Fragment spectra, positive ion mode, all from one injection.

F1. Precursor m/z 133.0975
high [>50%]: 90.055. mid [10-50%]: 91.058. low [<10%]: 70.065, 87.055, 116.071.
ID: Ion C5H13N2O2+, likely [M+H]+ of C5H12N2O2; structure open. It comes off at 0.2 min.
Fragment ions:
70.065 C4H8N+
87.055 C3H7N2O+
90.055 C3H8NO2+
Structure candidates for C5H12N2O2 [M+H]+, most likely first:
2-(1-aminoethylamino)propanoic acid, CC(N)NC(C)C(=O)O (48%)
2-aminoethyl (2S)-2-aminopropanoate, CC(N)C(=O)OCCN (4%)
2-aminoethyl 2-(methylamino)acetate, CNCC(=O)OCCN (3%)
something else (45%)

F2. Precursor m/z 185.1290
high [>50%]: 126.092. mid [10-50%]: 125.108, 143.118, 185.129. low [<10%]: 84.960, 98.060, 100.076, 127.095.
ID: Composition C9H17N2O2+; not identified further. It comes off at 0.7 min.
Fragment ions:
98.060 C5H8NO+
100.076 C5H10NO+
125.108 C7H13N2+
126.092 C7H12NO+
143.118 C7H15N2O+
185.129 precursor

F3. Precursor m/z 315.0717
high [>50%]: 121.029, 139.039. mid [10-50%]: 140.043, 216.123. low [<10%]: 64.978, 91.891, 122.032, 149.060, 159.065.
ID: Ion C13H15O9+, likely [M+H]+ of C13H14O9; structure open. It comes off at 1.8 min.
Fragment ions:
121.029 C7H5O2+
139.039 C7H7O3+
Structure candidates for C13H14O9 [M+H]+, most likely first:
1-Salicylate glucuronide, O=C(O)c1ccccc1OC1OC(C(=O)O)C(O)C(O)C1O (6%)
Salicylacyl glucuronide, O=C(OC1OC(C(=O)O)C(O)C(O)C1O)c1ccccc1O (4%)
something else (90%)

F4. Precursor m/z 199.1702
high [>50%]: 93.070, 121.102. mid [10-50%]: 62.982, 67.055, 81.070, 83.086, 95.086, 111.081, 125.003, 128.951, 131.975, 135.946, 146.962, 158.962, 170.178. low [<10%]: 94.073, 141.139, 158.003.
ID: Ion C12H23O2+, likely [M+H]+ of C12H22O2; structure open. It comes off at 3.1 min.
Fragment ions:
67.055 C5H7+
81.070 C6H9+
83.086 C6H11+
93.070 C7H9+
95.086 C7H11+
111.081 C7H11O+
121.102 C9H13+

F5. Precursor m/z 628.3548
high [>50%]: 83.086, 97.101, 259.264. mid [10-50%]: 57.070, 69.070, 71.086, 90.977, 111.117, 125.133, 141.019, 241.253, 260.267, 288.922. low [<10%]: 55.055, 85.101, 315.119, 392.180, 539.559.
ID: Ion C28H54NO14+, likely [M+NH4]+ of C28H50O14; structure open. Likely class: Fatty Acyls. It comes off at 4.0 min.
Fragment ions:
55.055 C4H7+
57.070 C4H9+
69.070 C5H9+
71.086 C5H11+
83.086 C6H11+
85.101 C6H13+
97.101 C7H13+
111.117 C8H15+
125.133 C9H17+
141.019 C6H5O4+
241.253 C16H33O+
259.264 C16H35O2+
315.119 C25H15+

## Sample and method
Organism or sample type: Homo sapiens
Instrument: Q Exactive
Material: serum
Dataset: U19 T1000 Serum Untargeted Metabolomics
